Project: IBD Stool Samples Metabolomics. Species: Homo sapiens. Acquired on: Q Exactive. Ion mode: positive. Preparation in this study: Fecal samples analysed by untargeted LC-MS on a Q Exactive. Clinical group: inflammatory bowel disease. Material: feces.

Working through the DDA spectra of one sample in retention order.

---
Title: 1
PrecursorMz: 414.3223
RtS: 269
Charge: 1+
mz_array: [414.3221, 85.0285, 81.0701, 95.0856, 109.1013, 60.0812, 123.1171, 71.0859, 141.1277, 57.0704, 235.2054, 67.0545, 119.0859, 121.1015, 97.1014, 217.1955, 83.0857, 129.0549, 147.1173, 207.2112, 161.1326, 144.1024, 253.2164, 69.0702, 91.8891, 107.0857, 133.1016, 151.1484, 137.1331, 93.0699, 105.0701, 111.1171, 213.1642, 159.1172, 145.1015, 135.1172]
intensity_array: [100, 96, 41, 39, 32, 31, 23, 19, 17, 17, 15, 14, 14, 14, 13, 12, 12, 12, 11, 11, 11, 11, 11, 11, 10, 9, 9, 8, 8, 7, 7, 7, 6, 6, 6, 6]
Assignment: Fragments are those of a acylcarnitine. Mass fits CAR 16:1;O, C23H43NO5, as [M+H]+.
Fragment ions: 57.0704 C4H9+; 60.0812 C3H10N+; 67.0545 C5H7+; 69.0702 C5H9+; 71.0859 C5H11+; 81.0701 C6H9+; 83.0857 C6H11+; 85.0285 C4H5O2+; 93.0699 C7H9+; 95.0856 C7H11+; 97.1014 C7H13+; 105.0701 C8H9+; 107.0857 C8H11+; 109.1013 C8H13+; 111.1171 C8H15+; 119.0859 C9H11+; 121.1015 C9H13+; 123.1171 C9H15+; 129.0549 C6H9O3+; 133.1016 C10H13+; 135.1172 C10H15+; 137.1331 C10H17+; 141.1277 C9H17O+; 144.1024 C7H14NO2+; 145.1015 C11H13+; 147.1173 C11H15+; 151.1484 C11H19+; 159.1172 C12H15+; 161.1326 C12H17+; 207.2112 C15H27+; 213.1642 C16H21+; 217.1955 C16H25+; 235.2054 C16H27O+; 253.2164 C16H29O2+; 414.3221 C23H44NO5+ (precursor)

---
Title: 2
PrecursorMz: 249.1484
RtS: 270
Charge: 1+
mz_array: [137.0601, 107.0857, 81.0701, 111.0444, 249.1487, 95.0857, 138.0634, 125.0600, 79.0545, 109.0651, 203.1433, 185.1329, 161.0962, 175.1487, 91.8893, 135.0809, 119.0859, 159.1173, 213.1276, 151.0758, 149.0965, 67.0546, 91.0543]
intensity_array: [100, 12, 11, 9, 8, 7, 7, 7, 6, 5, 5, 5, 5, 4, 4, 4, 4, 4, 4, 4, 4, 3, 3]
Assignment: Composition C15H21O3+; not identified further.
Fragment ions: 79.0545 C6H7+; 81.0701 C6H9+; 95.0857 C7H11+; 107.0857 C8H11+; 109.0651 C7H9O+; 111.0444 C6H7O2+; 125.0600 C7H9O2+; 135.0809 C9H11O+; 137.0601 C8H9O2+; 161.0962 C11H13O+; 175.1487 C13H19+; 185.1329 C14H17+; 203.1433 C14H19O+; 249.1487 C15H21O3+ (precursor)

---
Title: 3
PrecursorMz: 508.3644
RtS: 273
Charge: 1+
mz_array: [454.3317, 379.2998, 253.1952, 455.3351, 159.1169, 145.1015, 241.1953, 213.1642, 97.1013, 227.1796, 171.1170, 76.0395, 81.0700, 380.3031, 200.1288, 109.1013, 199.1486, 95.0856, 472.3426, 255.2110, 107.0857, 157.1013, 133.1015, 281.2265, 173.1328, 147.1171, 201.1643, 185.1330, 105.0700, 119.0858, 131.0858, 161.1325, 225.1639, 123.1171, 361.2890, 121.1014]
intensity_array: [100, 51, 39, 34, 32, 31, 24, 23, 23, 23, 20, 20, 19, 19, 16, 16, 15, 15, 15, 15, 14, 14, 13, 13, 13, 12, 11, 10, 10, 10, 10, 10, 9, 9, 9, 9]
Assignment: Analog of glycocholic acid (CC(CCC(=O)NCC(=O)O)C1CCC2C3C(O)CC4CC(O)CCC4(C)C3CC(O)C12C); mass difference +42.0470, +C3H6. Ion C29H50NO6+, neutral C29H49NO6. The scaffold is a hypothesis.
Fragment ions: 76.0395 C2H6NO2+; 81.0700 C6H9+; 95.0856 C7H11+; 97.1013 C7H13+; 105.0700 C8H9+; 107.0857 C8H11+; 109.1013 C8H13+; 119.0858 C9H11+; 121.1014 C9H13+; 123.1171 C9H15+; 131.0858 C10H11+; 133.1015 C10H13+; 145.1015 C11H13+; 147.1171 C11H15+; 157.1013 C12H13+; 159.1169 C12H15+; 161.1325 C12H17+; 171.1170 C13H15+; 173.1328 C13H17+; 185.1330 C14H17+; 199.1486 C15H19+; 200.1288 C10H18NO3+; 201.1643 C15H21+; 213.1642 C16H21+; 225.1639 C17H21+; 227.1796 C17H23+; 241.1953 C18H25+; 253.1952 C19H25+; 255.2110 C19H27+; 361.2890 C27H37+; 379.2998 C27H39O+; 454.3317 C29H44NO3+; 472.3426 C29H46NO4+

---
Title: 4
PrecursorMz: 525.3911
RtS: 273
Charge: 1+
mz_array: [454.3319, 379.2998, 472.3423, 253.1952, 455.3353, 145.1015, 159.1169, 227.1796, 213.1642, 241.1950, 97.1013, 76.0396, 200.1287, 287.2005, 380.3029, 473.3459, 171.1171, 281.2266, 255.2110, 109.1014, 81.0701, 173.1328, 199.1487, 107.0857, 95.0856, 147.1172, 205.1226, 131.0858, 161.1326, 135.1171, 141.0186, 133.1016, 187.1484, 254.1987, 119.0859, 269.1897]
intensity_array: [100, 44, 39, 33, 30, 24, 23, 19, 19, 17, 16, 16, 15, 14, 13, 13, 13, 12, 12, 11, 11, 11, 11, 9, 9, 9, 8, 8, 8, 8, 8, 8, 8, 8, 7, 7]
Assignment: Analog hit: trihydroxycholestanoic acid | CC(CCCC(C)C1CCC2C3C(O)CC4CC(O)CCC4(C)C3CC(O)C12C)C(=O)O | [M+NH4]+ | delta +57.0215 | +C2H3NO. So [M+NH4]+ of C29H49NO6. The link is tentative.
Fragment ions: 81.0701 C6H9+; 95.0856 C7H11+; 97.1013 C7H13+; 107.0857 C8H11+; 109.1014 C8H13+; 119.0859 C9H11+; 131.0858 C10H11+; 133.1016 C10H13+; 135.1171 C10H15+; 145.1015 C11H13+; 147.1172 C11H15+; 159.1169 C12H15+; 161.1326 C12H17+; 171.1171 C13H15+; 173.1328 C13H17+; 187.1484 C14H19+; 199.1487 C15H19+; 213.1642 C16H21+; 227.1796 C17H23+; 241.1950 C18H25+; 253.1952 C19H25+; 255.2110 C19H27+; 287.2005 C19H27O2+; 379.2998 C27H39O+; 454.3319 C29H44NO3+; 472.3423 C29H46NO4+

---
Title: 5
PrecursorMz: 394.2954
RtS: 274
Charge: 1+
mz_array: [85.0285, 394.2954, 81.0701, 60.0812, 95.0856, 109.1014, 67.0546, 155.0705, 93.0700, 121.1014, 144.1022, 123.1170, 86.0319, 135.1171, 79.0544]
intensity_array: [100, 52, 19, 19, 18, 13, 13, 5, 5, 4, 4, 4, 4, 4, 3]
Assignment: [M+H]+ of CAR 16:3, C23H39NO4 (rule-based lipid annotation).
Fragment ions: 60.0812 C3H10N+; 67.0546 C5H7+; 81.0701 C6H9+; 85.0285 C4H5O2+; 93.0700 C7H9+; 95.0856 C7H11+; 109.1014 C8H13+; 121.1014 C9H13+; 123.1170 C9H15+; 144.1022 C7H14NO2+; 155.0705 C8H11O3+; 394.2954 C23H40NO4+ (precursor)

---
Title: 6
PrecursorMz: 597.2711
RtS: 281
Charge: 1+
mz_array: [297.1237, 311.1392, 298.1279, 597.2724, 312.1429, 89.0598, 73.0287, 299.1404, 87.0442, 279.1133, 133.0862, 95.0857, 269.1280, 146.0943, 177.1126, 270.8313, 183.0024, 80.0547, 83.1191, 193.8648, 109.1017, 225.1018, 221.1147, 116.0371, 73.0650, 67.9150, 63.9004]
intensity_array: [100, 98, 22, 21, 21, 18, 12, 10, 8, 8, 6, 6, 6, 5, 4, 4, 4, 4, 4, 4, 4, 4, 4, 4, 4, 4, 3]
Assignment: Composition C34H37N4O6+; not identified further. Class: Tetrapyrroles and derivatives.
Fragment ions: 73.0287 C3H5O2+; 87.0442 C4H7O2+; 95.0857 C7H11+; 109.1017 C8H13+; 225.1018 C14H13N2O+; 269.1280 C16H17N2O2+; 279.1133 C17H15N2O2+; 297.1237 C17H17N2O3+; 299.1404 C17H19N2O3+; 311.1392 C18H19N2O3+; 597.2724 C34H37N4O6+ (precursor)

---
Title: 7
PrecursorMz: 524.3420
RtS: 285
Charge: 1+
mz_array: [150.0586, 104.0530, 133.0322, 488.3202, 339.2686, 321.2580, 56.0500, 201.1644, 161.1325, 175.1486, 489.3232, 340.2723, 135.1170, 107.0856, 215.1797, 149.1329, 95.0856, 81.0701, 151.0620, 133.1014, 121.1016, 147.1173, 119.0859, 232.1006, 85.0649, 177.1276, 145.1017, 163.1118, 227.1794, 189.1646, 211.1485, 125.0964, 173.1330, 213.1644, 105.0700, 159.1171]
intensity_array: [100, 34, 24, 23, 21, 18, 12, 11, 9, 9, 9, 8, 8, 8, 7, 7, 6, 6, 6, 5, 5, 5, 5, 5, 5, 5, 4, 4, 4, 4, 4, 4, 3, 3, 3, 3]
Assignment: Ion C29H50NO5S+, likely [M+H]+ of C29H49NO5S; structure open.
Candidates for C29H49NO5S [M+H]+, with the chance of each: 22% Met-DCA, CSCCC(NC(=O)CCC(C)C1CCC2C3CCC4CC(O)CCC4(C)C3CC(O)C12C)C(=O)O; 78% not listed
Fragment ions: 56.0500 C3H6N+; 81.0701 C6H9+; 85.0649 C5H9O+; 95.0856 C7H11+; 104.0530 C4H10NS+; 107.0856 C8H11+; 119.0859 C9H11+; 121.1016 C9H13+; 133.0322 C5H9O2S+; 133.1014 C10H13+; 135.1170 C10H15+; 145.1017 C11H13+; 147.1173 C11H15+; 149.1329 C11H17+; 150.0586 C5H12NO2S+; 161.1325 C12H17+; 163.1118 C11H15O+; 175.1486 C13H19+; 177.1276 C12H17O+; 201.1644 C15H21+; 215.1797 C16H23+; 227.1794 C17H23+; 232.1006 C10H18NO3S+; 339.2686 C24H35O+; 488.3202 C29H46NO3S+

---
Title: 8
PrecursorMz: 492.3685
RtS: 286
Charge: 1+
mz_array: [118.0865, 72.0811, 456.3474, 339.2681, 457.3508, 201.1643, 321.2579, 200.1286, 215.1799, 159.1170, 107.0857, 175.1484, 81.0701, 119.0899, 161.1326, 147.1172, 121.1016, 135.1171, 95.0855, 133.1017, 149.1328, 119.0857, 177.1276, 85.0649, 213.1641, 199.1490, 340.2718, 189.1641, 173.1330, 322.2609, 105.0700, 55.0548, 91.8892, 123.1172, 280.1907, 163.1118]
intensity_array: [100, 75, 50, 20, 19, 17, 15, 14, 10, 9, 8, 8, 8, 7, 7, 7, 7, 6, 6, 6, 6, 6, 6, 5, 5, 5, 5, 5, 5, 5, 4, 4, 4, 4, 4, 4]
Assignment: C29H49NO5, [M+H]+: Val-UDCA or an isomer (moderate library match). C12C(O)CC3CC(O)CCC3(C)C1CCC1(C)C(C(C)CCC(=O)NC(C(=O)O)C(C)C)CCC21 Ambiguous: Val-DCA (CC(C)C(NC(=O)CCC(C)C1CCC2C3CCC4CC(O)CCC4(C)C3CC(O)C12C)C(=O)O) fits too.
Fragment ions: 81.0701 C6H9+; 85.0649 C5H9O+; 95.0855 C7H11+; 105.0700 C8H9+; 107.0857 C8H11+; 118.0865 C5H12NO2+; 119.0857 C9H11+; 121.1016 C9H13+; 133.1017 C10H13+; 135.1171 C10H15+; 147.1172 C11H15+; 149.1328 C11H17+; 159.1170 C12H15+; 161.1326 C12H17+; 163.1118 C11H15O+; 173.1330 C13H17+; 175.1484 C13H19+; 177.1276 C12H17O+; 189.1641 C14H21+; 199.1490 C15H19+; 200.1286 C10H18NO3+; 201.1643 C15H21+; 213.1641 C16H21+; 215.1799 C16H23+; 280.1907 C16H26NO3+; 456.3474 C29H46NO3+

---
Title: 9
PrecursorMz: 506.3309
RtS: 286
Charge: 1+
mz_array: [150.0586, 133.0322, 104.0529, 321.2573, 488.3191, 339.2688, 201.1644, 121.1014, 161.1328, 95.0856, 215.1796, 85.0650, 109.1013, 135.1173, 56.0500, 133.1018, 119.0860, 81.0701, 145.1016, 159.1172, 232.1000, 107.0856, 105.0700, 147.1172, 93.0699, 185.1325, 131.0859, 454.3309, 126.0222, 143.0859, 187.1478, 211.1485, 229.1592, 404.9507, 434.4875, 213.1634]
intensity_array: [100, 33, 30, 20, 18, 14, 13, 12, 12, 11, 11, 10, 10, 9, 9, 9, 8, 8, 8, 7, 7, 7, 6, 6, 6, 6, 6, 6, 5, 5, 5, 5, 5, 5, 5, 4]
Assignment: Composition C29H48NO4S+; not identified further.
Fragment ions: 56.0500 C3H6N+; 81.0701 C6H9+; 85.0650 C5H9O+; 93.0699 C7H9+; 95.0856 C7H11+; 104.0529 C4H10NS+; 105.0700 C8H9+; 107.0856 C8H11+; 109.1013 C8H13+; 119.0860 C9H11+; 121.1014 C9H13+; 126.0222 C2H8NO3S+; 131.0859 C10H11+; 133.0322 C5H9O2S+; 133.1018 C10H13+; 135.1173 C10H15+; 143.0859 C11H11+; 145.1016 C11H13+; 147.1172 C11H15+; 150.0586 C5H12NO2S+; 159.1172 C12H15+; 161.1328 C12H17+; 185.1325 C14H17+; 187.1478 C14H19+; 201.1644 C15H21+; 211.1485 C16H19+; 213.1634 C16H21+; 215.1796 C16H23+; 229.1592 C16H21O+; 232.1000 C10H18NO3S+; 321.2573 C24H33+; 339.2688 C24H35O+; 454.3309 C29H44NO3+; 488.3191 C29H46NO3S+

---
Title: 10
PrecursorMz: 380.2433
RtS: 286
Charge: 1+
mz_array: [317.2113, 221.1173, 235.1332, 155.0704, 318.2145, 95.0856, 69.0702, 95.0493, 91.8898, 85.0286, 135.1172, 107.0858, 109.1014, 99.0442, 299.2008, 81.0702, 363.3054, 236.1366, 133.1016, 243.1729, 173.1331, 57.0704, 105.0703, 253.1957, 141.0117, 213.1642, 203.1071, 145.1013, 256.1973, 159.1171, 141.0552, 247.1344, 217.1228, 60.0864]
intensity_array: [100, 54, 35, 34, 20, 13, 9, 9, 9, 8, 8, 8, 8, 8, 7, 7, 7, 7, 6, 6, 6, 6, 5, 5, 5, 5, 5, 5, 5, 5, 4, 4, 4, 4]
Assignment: Ion C21H34NO5+, likely [M+NH4]+ of C21H30O5; structure open.
Fragment ions: 57.0704 C4H9+; 69.0702 C5H9+; 81.0702 C6H9+; 85.0286 C4H5O2+; 95.0493 C6H7O+; 95.0856 C7H11+; 99.0442 C5H7O2+; 105.0703 C8H9+; 107.0858 C8H11+; 109.1014 C8H13+; 133.1016 C10H13+; 135.1172 C10H15+; 141.0552 C7H9O3+; 145.1013 C11H13+; 155.0704 C8H11O3+; 159.1171 C12H15+; 173.1331 C13H17+; 203.1071 C13H15O2+; 213.1642 C16H21+; 221.1173 C13H17O3+; 235.1332 C14H19O3+; 253.1957 C19H25+; 299.2008 C20H27O2+; 317.2113 C20H29O3+

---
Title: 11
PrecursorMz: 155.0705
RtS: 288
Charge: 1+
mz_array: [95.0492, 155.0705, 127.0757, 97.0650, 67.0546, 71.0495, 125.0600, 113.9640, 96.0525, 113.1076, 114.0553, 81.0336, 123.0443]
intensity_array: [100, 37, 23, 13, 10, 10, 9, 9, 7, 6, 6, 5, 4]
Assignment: Composition C8H11O3+; not identified further.
Fragment ions: 67.0546 C5H7+; 71.0495 C4H7O+; 81.0336 C5H5O+; 95.0492 C6H7O+; 97.0650 C6H9O+; 125.0600 C7H9O2+; 127.0757 C7H11O2+; 155.0705 C8H11O3+ (precursor)

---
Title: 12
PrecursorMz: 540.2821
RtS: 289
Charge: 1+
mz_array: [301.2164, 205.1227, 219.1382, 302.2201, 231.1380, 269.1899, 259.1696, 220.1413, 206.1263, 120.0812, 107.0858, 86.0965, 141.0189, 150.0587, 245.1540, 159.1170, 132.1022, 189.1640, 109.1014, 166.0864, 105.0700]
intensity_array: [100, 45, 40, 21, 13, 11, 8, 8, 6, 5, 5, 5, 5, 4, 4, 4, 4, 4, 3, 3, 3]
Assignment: Ion C27H42NO10+, likely [M+NH4]+ of C27H38O10; structure open. Class: Prenol lipids.
Fragment ions: 107.0858 C8H11+; 141.0189 C6H5O4+; 205.1227 C13H17O2+; 219.1382 C14H19O2+; 231.1380 C15H19O2+; 245.1540 C16H21O2+; 259.1696 C17H23O2+; 269.1899 C19H25O+; 301.2164 C20H29O2+

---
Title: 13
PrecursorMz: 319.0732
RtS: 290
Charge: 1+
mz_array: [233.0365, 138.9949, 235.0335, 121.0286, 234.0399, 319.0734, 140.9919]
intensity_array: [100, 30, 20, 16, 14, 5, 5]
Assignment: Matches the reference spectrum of Fenofibric acid. Formula C17H15ClO4, ion [M+H]+, structure CC(C)(Oc1ccc(C(=O)c2ccc(Cl)cc2)cc1)C(=O)O. Regioisomers cannot be ruled out by MS2.
Fragment ions: 121.0286 C7H5O2+; 138.9949 C7H4ClO+ (*C(=O)c1ccc(Cl)cc1); 233.0365 C13H10ClO2+ (*Oc1ccc(C(=O)c2ccc(Cl)cc2)cc1); 319.0734 C17H16ClO4+ (precursor)

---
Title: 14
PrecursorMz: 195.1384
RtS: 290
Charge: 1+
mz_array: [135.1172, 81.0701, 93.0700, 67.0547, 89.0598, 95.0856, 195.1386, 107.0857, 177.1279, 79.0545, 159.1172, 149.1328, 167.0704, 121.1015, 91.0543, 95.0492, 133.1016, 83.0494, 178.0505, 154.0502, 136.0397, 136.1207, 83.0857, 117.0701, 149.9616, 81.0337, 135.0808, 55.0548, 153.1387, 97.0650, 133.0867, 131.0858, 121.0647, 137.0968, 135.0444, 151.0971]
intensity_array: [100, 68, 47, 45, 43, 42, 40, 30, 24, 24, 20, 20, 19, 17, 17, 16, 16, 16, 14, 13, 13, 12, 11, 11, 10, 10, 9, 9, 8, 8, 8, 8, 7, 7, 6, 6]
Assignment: Composition C12H19O2+; not identified further.
Fragment ions: 55.0548 C4H7+; 67.0547 C5H7+; 79.0545 C6H7+; 81.0337 C5H5O+; 81.0701 C6H9+; 83.0494 C5H7O+; 83.0857 C6H11+; 91.0543 C7H7+; 93.0700 C7H9+; 95.0492 C6H7O+; 95.0856 C7H11+; 97.0650 C6H9O+; 107.0857 C8H11+; 117.0701 C9H9+; 121.0647 C8H9O+; 121.1015 C9H13+; 131.0858 C10H11+; 133.1016 C10H13+; 135.0808 C9H11O+; 135.1172 C10H15+; 137.0968 C9H13O+; 149.1328 C11H17+; 159.1172 C12H15+; 177.1279 C12H17O+; 195.1386 C12H19O2+ (precursor)

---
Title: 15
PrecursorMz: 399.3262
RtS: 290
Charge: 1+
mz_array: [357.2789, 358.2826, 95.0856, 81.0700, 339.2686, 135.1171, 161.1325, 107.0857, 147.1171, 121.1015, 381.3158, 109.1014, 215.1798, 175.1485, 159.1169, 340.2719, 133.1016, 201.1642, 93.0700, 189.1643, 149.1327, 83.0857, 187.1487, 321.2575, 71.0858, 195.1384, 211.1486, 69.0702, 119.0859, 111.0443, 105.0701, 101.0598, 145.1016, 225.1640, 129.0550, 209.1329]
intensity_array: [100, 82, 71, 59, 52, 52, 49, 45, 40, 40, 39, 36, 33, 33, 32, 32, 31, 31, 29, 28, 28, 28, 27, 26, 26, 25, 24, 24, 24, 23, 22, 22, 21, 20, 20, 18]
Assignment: Composition C27H43O2+; not identified further.
Fragment ions: 69.0702 C5H9+; 71.0858 C5H11+; 81.0700 C6H9+; 83.0857 C6H11+; 93.0700 C7H9+; 95.0856 C7H11+; 101.0598 C5H9O2+; 105.0701 C8H9+; 107.0857 C8H11+; 109.1014 C8H13+; 111.0443 C6H7O2+; 119.0859 C9H11+; 121.1015 C9H13+; 133.1016 C10H13+; 135.1171 C10H15+; 145.1016 C11H13+; 147.1171 C11H15+; 149.1327 C11H17+; 159.1169 C12H15+; 161.1325 C12H17+; 175.1485 C13H19+; 187.1487 C14H19+; 189.1643 C14H21+; 195.1384 C12H19O2+; 201.1642 C15H21+; 209.1329 C16H17+; 211.1486 C16H19+; 215.1798 C16H23+; 225.1640 C17H21+; 321.2575 C24H33+; 339.2686 C24H35O+; 357.2789 C24H37O2+; 381.3158 C27H41O+

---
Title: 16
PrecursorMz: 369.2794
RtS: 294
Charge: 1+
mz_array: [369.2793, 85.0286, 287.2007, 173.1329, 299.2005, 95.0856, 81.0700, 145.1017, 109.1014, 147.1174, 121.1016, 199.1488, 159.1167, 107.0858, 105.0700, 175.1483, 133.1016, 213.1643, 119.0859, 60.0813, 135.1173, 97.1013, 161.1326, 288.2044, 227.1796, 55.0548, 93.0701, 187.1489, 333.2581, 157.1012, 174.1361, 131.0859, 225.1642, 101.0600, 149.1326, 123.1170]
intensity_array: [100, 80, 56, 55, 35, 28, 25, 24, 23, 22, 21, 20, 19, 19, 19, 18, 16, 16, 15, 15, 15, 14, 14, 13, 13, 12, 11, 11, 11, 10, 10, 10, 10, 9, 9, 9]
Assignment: Composition C25H37O2+; not identified further.
Fragment ions: 55.0548 C4H7+; 81.0700 C6H9+; 85.0286 C4H5O2+; 93.0701 C7H9+; 95.0856 C7H11+; 97.1013 C7H13+; 101.0600 C5H9O2+; 105.0700 C8H9+; 107.0858 C8H11+; 109.1014 C8H13+; 119.0859 C9H11+; 121.1016 C9H13+; 123.1170 C9H15+; 131.0859 C10H11+; 133.1016 C10H13+; 135.1173 C10H15+; 145.1017 C11H13+; 147.1174 C11H15+; 149.1326 C11H17+; 157.1012 C12H13+; 159.1167 C12H15+; 161.1326 C12H17+; 173.1329 C13H17+; 175.1483 C13H19+; 187.1489 C14H19+; 199.1488 C15H19+; 213.1643 C16H21+; 225.1642 C17H21+; 227.1796 C17H23+; 287.2007 C19H27O2+; 299.2005 C20H27O2+; 333.2581 C25H33+; 369.2793 C25H37O2+ (precursor)

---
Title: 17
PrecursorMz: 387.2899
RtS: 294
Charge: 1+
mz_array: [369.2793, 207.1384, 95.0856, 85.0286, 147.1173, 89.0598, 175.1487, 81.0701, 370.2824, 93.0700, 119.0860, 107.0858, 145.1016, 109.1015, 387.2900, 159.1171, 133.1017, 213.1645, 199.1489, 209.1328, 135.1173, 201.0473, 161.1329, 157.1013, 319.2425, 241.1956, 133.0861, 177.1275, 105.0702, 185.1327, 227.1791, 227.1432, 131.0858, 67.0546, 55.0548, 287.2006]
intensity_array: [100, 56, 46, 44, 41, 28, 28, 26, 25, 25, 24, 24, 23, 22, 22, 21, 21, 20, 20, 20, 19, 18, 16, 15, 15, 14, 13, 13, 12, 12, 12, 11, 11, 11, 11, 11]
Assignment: Composition C25H39O3+; not identified further.
Fragment ions: 55.0548 C4H7+; 67.0546 C5H7+; 81.0701 C6H9+; 85.0286 C4H5O2+; 93.0700 C7H9+; 95.0856 C7H11+; 105.0702 C8H9+; 107.0858 C8H11+; 109.1015 C8H13+; 119.0860 C9H11+; 131.0858 C10H11+; 133.1017 C10H13+; 135.1173 C10H15+; 145.1016 C11H13+; 147.1173 C11H15+; 157.1013 C12H13+; 159.1171 C12H15+; 161.1329 C12H17+; 175.1487 C13H19+; 177.1275 C12H17O+; 185.1327 C14H17+; 199.1489 C15H19+; 207.1384 C13H19O2+; 209.1328 C16H17+; 213.1645 C16H21+; 227.1432 C16H19O+; 227.1791 C17H23+; 241.1956 C18H25+; 287.2006 C19H27O2+; 319.2425 C24H31+; 369.2793 C25H37O2+; 387.2900 C25H39O3+ (precursor)

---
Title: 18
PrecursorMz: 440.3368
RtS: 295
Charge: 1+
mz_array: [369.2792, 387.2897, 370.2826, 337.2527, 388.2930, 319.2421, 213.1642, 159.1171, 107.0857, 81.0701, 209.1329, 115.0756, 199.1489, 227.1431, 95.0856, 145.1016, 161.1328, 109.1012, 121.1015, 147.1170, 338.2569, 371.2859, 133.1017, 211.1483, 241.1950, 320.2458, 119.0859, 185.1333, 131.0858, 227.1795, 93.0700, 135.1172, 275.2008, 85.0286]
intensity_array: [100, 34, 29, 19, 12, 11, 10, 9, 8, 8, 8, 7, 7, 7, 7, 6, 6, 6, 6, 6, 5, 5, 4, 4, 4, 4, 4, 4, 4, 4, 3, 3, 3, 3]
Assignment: [M+NH4]+ of C25H42O5. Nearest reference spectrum Cholic Acid, Methyl Ester, COC(=O)CCC(C)C1CCC2C3C(O)CC4CC(O)CCC4(C)C3CC(O)C12C; the fit is partial, so an isomer is as likely.
Fragment ions: 115.0756 C6H11O2+; 159.1171 C12H15+; 199.1489 C15H19+; 209.1329 C16H17+; 213.1642 C16H21+; 241.1950 C18H25+; 337.2527 C24H33O+; 369.2792 C25H37O2+; 387.2897 C25H39O3+
